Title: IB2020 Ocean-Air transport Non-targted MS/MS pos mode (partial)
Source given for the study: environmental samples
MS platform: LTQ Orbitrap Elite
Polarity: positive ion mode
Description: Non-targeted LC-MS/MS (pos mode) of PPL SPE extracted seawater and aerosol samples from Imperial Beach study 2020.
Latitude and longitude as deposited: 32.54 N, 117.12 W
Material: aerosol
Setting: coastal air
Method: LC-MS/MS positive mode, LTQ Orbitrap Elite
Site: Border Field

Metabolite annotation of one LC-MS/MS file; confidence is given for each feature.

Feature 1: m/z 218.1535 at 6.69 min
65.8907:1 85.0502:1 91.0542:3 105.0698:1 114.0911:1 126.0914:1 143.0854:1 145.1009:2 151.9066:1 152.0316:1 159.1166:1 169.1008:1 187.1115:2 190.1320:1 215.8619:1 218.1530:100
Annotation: Fragments: 187.1115 C13H15O+, 145.1009 C11H13+, 91.0542 C7H7+. Ion formula C14H20NO+; adduct and structure open. Confidence 1.00.

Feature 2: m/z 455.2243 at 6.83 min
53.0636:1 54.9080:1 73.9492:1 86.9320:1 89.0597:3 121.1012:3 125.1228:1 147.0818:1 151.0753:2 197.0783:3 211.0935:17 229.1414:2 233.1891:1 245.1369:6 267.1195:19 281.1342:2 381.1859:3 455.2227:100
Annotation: Main product ions: 267.1195 C12H20NaO5+, 245.1369 C12H21O5+, 211.0935 C9H16NaO4+. C21H36NaO9+; most likely C21H36O9 as [M+Na]+. No structure assigned. Confidence 0.94.

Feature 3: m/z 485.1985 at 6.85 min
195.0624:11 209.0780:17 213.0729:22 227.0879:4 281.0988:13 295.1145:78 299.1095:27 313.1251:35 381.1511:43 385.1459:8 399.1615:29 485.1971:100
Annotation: Main product ions: 399.1615 C17H28NaO9+, 381.1511 C17H26NaO8+, 313.1251 C13H22NaO7+, 299.1095 C12H20NaO7+, 295.1145 C13H20NaO6+, 213.0729 C8H14NaO5+. C21H34NaO11+; most likely C21H34O11 as [M+Na]+. No structure assigned. Confidence 1.00.
Chance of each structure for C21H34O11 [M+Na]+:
- COC(=O)CC(C)OC(=O)CC(C)OC(=O)CC(C)OC(=O)CC(C)OC(=O)CC(C)O (in silico) 0.20
- none of these 0.80

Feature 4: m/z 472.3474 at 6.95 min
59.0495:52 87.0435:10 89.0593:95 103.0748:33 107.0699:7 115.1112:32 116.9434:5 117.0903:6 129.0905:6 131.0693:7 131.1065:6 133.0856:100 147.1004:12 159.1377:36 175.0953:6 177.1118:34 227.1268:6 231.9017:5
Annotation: Main product ions: 177.1118 C8H17O4+, 159.1377 C9H19O2+, 133.0856 C6H13O3+, 103.0748 C5H11O2+, 89.0593 C4H9O2+, 59.0495 C3H7O+. C22H50NO9+; most likely C22H46O9 as [M+NH4]+. No structure assigned. Class: Organooxygen compounds. Confidence 0.95.

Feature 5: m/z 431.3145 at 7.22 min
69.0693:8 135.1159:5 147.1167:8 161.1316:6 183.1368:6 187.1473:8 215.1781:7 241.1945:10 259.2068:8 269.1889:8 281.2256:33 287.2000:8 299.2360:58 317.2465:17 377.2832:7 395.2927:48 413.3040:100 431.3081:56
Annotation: The precursor loses H2O (water) to 413.3040, H4O2 (two waters) to 395.2927. Tentative: Hecogenin (C27H42O4, [M+H]+), CC1CCC2(OC1)OC1CC3C4CCC5CC(O)CCC5(C)C4CC(=O)C3(C)C1C2C, or a close isomer.

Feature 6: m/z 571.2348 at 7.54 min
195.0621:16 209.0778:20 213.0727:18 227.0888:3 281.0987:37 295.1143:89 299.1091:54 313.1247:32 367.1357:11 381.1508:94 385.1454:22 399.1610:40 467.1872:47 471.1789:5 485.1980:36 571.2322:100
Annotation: Fragment formulas: 381.1508 C17H26NaO8+, 295.1143 C13H20NaO6+. C25H40NaO13+; most likely C25H40O13 as [M+Na]+. No structure assigned. Confidence 0.96.
Chance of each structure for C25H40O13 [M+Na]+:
- COC(=O)CC(C)OC(=O)CC(C)OC(=O)CC(C)OC(=O)CC(C)OC(=O)CC(C)OC(=O)CC(C)O (in silico) 0.18
- CCC(O)C(=O)OC(CC)C(=O)OC(CC)C(=O)OC(CC)C(=O)OC(CC)C(=O)OC(CC)C(=O)OC 0.04
- none of these 0.78

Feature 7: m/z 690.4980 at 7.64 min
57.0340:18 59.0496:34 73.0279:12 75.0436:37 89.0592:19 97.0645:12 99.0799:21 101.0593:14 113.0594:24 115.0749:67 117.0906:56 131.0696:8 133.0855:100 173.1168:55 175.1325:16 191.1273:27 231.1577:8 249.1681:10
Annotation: Main product ions: 133.0855 C6H13O3+, 117.0906 C6H13O2+, 115.0749 C6H11O2+. C33H72NO13+; most likely C33H68O13 as [M+NH4]+. No structure assigned. Confidence 0.92.

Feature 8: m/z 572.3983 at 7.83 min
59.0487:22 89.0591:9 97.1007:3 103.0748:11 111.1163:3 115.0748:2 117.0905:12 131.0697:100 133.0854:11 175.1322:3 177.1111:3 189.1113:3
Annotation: Peaks explained: 133.0854 C6H13O3+, 131.0697 C6H11O3+, 117.0905 C6H13O2+, 103.0748 C5H11O2+, 89.0591 C4H9O2+, 59.0487 C3H7O+. C27H58NO11+; most likely C27H54O11 as [M+NH4]+. No structure assigned. Confidence 0.95.
Chance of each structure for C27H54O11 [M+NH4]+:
- CC(O)COC(C)COC(C)COC(C)COC(C)COC(C)COC(C)COC(C)COC(C)C(=O)O (in silico) 0.21
- CC(O)COC(C)COC(C)COC(C)C(=O)OC(C)COC(C)COC(C)COC(C)COC(C)CO 0.06
- CC(O)COC(C)COC(C)COC(C)COC(C)COC(C)COC(C)COC(C)COCCC(=O)O 0.04
- none of these 0.69

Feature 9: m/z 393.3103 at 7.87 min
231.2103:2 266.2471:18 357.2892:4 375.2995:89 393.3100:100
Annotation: Fragment formulas: 375.2995 C23H39N2O2+, 357.2892 C23H37N2O+, 266.2471 C17H32NO+. Ion formula C23H41N2O3+; adduct and structure open. Confidence 0.99.

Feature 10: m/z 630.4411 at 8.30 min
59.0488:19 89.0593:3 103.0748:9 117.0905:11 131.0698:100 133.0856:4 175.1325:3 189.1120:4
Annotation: Fragment formulas: 131.0698 C6H11O3+, 59.0488 C3H7O+. C30H64NO12+; most likely C30H60O12 as [M+NH4]+. No structure assigned. Confidence 0.95.
Chance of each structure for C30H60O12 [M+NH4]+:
- CC(O)COC(C)COC(C)COC(C)COC(C)COC(C)COC(C)COC(C)COC(C)COC(C)C(=O)O (in silico) 0.11
- CC(O)COC(C)COC(C)COC(C)COC(C)COC(C)COC(C)COC(C)COC(C)COCCC(=O)O 0.04
- none of these 0.85

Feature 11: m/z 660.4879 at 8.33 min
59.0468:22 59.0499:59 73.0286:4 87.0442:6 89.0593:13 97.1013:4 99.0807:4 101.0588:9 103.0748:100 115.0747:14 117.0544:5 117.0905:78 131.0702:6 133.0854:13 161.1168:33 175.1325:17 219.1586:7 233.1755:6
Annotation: Peaks explained: 117.0905 C6H13O2+, 103.0748 C5H11O2+. C32H70NO12+; most likely C32H66O12 as [M+NH4]+. No structure assigned. Class: Organooxygen compounds. Confidence 0.97.
Chance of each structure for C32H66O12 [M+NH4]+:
- CCOCC(O)COC(C)COC(C)COC(C)COC(C)COC(C)COC(C)COC(C)COC(C)COC(C)CO 0.07
- CC(CO)OCC(C)OCC(C)OCC(C)OCC(C)OCC(C)OCC(C)OCC(C)OCC(C)OCC(C)OCCO (in silico) 0.06
- none of these 0.87

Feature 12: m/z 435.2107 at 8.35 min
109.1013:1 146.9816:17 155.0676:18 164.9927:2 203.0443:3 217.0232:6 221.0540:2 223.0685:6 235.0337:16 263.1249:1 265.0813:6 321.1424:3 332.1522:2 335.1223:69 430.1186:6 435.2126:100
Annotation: Fragment formulas: 335.1223 C12H25NaO7P+, 321.1424 C12H27NaO6P+, 235.0337 C6H13NaO6P+, 217.0232 C6H11NaO5P+, 155.0676 C6H12NaO3+, 146.9816 C2H5NaO4P+. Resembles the [M+Na]+ spectrum of a known compound (CCCCOCCOP(=O)(OCCOCCCC)OCCOCCC(C)O, m/z 437.2275); the precursor differs by -H2. So [M+Na]+ of C18H37O8P. The scaffold is a hypothesis.

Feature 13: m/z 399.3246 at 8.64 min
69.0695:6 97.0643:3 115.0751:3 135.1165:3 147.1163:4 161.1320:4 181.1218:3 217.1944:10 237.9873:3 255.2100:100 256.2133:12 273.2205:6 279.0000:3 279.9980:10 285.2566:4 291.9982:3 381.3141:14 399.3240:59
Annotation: Fragment formulas: 381.3141 C27H41O+, 273.2205 C19H29O+, 255.2100 C19H27+, 217.1944 C16H25+. Ion formula C27H43O2+; adduct and structure open. Class: Prenol lipids. Confidence 1.00.

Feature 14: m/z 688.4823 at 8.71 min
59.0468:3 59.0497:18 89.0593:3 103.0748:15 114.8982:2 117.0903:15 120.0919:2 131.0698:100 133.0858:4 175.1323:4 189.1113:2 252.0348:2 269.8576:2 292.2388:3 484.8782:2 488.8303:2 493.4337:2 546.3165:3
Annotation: Fragments: 131.0698 C6H11O3+, 117.0903 C6H13O2+, 103.0748 C5H11O2+, 59.0497 C3H7O+. C33H70NO13+; most likely C33H66O13 as [M+NH4]+. No structure assigned. Confidence 0.94.
Chance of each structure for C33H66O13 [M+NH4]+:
- CC(O)COC(C)COC(C)COC(C)COC(C)COC(C)COC(C)COC(C)COC(C)COC(C)COC(C)C(=O)O (in silico) 0.12
- CC(O)COC(C)COC(C)COC(C)COC(C)COC(C)COC(C)COC(C)COC(C)COC(C)COCCC(=O)O 0.06
- none of these 0.82

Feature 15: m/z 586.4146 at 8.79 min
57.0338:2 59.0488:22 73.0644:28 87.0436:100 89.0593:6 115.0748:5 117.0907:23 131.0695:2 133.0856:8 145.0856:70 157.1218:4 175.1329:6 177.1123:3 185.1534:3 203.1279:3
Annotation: Main product ions: 145.0856 C7H13O3+, 117.0907 C6H13O2+, 87.0436 C4H7O2+, 73.0644 C4H9O+. C28H60NO11+; most likely C28H56O11 as [M+NH4]+. No structure assigned. Confidence 0.92.

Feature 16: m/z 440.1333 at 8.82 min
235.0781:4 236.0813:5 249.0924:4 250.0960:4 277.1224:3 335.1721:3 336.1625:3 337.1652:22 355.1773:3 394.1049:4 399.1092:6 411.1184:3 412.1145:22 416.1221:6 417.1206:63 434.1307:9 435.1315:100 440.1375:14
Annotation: No confident match or formula.

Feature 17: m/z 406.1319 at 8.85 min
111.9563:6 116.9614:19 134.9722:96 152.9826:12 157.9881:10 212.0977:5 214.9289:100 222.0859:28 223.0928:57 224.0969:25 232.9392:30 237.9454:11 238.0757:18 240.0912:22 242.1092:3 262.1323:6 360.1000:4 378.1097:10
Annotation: No confident match or formula.

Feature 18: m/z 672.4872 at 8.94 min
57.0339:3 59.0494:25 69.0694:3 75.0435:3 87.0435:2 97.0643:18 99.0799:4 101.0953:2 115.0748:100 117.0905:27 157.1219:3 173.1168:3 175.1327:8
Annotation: Main product ions: 117.0905 C6H13O2+, 115.0748 C6H11O2+, 97.0643 C6H9O+, 59.0494 C3H7O+. C33H70NO12+; most likely C33H66O12 as [M+NH4]+. No structure assigned. Confidence 0.95.
Chance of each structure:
- CC(O)COC(C)COC(C)COC(C)COC(C)COC(C)COC(C)COC(C)COC(C)COC(C)COCC1CO1 as [M+NH4]+ (in silico) 0.15
- CC(O)COC(C)COC(C)COCCN(CCOCC(C)OCC(C)OCC(C)O)CCOC(C)COC(C)COC(C)CO as [M+H]+ 0.13
- none of these 0.72

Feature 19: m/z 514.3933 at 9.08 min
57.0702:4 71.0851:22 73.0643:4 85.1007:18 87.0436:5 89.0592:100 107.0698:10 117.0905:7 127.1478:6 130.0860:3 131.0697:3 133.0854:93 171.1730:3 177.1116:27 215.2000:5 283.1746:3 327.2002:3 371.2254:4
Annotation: Assigned ions: 177.1116 C8H17O4+, 133.0854 C6H13O3+, 89.0592 C4H9O2+. C25H56NO9+; most likely C25H52O9 as [M+NH4]+. No structure assigned. Class: Organooxygen compounds. Confidence 0.94.
Chance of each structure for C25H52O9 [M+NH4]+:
- CCCCCCCCCOCCOCCOCCOCCOCCOCCOCCOCCO 0.46
- CC(C)CCCCCCOCCOCCOCCOCCOCCOCCOCCOCCO (in silico) 0.03
- none of these 0.51

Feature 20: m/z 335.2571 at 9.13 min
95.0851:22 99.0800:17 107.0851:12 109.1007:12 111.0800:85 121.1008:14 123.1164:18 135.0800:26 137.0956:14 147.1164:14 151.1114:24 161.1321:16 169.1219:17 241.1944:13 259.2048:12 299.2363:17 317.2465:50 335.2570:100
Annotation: Peaks explained: 317.2465 C21H33O2+, 135.0800 C9H11O+, 111.0800 C7H11O+. C21H35O3+; most likely C21H34O3 as [M+H]+. No structure assigned. Confidence 0.92.

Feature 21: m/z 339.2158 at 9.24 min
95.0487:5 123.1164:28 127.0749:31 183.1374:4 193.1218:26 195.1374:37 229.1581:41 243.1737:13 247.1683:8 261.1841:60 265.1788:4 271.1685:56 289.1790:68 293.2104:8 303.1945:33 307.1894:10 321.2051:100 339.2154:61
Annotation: Main product ions: 321.2051 C19H29O4+, 289.1790 C18H25O3+. Ion formula C19H31O5+; adduct and structure open. Confidence 1.00.

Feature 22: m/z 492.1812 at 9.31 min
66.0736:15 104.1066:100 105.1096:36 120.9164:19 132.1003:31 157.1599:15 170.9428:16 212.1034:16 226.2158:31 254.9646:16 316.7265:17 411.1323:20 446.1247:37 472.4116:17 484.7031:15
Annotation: No annotation.

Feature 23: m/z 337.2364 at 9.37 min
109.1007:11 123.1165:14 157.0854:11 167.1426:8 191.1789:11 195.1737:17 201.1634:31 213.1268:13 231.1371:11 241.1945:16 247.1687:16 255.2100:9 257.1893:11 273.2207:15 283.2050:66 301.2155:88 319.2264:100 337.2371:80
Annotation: Fragment formulas: 319.2264 C20H31O3+, 301.2155 C20H29O2+, 283.2050 C20H27O+, 201.1634 C15H21+. C20H33O4+; most likely C20H32O4 as [M+H]+. No structure assigned. Confidence 0.96.

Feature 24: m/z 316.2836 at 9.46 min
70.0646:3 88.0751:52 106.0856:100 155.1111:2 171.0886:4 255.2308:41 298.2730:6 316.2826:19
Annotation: Fragment formulas: 298.2730 C18H36NO2+, 255.2308 C16H31O2+, 106.0856 C4H12NO2+, 88.0751 C4H10NO+. C18H38NO3+; most likely C18H37NO3 as [M+H]+. No structure assigned. Class: Fatty Acyls. Confidence 1.00.
Chance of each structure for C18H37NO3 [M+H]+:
- N,N-bis(2-hydroxyethyl)tetradecanamide, CCCCCCCCCCCCCC(=O)N(CCO)CCO 0.50
- none of these 0.50

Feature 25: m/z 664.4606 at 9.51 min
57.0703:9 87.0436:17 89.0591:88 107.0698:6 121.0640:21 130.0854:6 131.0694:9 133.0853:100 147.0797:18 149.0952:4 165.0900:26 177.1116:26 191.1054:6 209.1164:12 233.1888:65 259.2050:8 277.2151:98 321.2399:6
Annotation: Fragments: 277.2151 C18H29O2+, 233.1888 C16H25O+, 133.0853 C6H13O3+, 89.0591 C4H9O2+. Ion formula C34H66NO11+; adduct and structure open. Confidence 1.00.

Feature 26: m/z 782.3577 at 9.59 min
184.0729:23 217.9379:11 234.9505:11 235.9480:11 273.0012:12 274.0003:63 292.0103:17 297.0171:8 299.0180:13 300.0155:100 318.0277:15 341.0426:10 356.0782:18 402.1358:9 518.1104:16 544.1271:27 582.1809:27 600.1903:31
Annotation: No confident match or formula.

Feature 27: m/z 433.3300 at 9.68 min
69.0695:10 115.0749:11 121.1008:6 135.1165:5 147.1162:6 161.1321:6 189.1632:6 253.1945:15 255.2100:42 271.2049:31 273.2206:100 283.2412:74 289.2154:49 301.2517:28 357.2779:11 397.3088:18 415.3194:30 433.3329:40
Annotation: Assigned ions: 289.2154 C19H29O2+, 283.2412 C21H31+, 273.2206 C19H29O+. Ion formula C27H45O4+; adduct and structure open. Confidence 1.00.

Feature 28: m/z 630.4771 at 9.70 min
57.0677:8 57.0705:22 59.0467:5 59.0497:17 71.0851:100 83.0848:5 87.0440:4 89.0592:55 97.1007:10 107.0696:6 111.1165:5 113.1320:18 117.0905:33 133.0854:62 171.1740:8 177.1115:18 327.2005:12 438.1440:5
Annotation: Peaks explained: 133.0854 C6H13O3+, 89.0592 C4H9O2+, 71.0851 C5H11+. C31H68NO11+; most likely C31H64O11 as [M+NH4]+. No structure assigned. Class: Organooxygen compounds. Confidence 0.98.
Chance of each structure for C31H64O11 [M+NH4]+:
- CCCCCCCCOCC(C)OCC(C)OCC(C)OCCOCCOCCOCCOCCOCCOCCO (in silico) 0.14
- CCCCC(CC)COCC(C)OCC(C)OCC(C)OCCOCCOCCOCCOCCOCCOCCO (in silico) 0.05
- CCCCCCCCCCCOCCOCCOCCOCCOCCOCCOCCOCCOCCOCCO 0.04
- none of these 0.77

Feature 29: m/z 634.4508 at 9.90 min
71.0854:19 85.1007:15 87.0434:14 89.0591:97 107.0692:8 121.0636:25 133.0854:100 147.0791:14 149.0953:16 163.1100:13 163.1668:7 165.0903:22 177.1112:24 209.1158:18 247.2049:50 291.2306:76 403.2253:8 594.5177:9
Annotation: Assigned ions: 133.0854 C6H13O3+, 89.0591 C4H9O2+. Ion formula C33H64NO10+; adduct and structure open. Confidence 1.00.
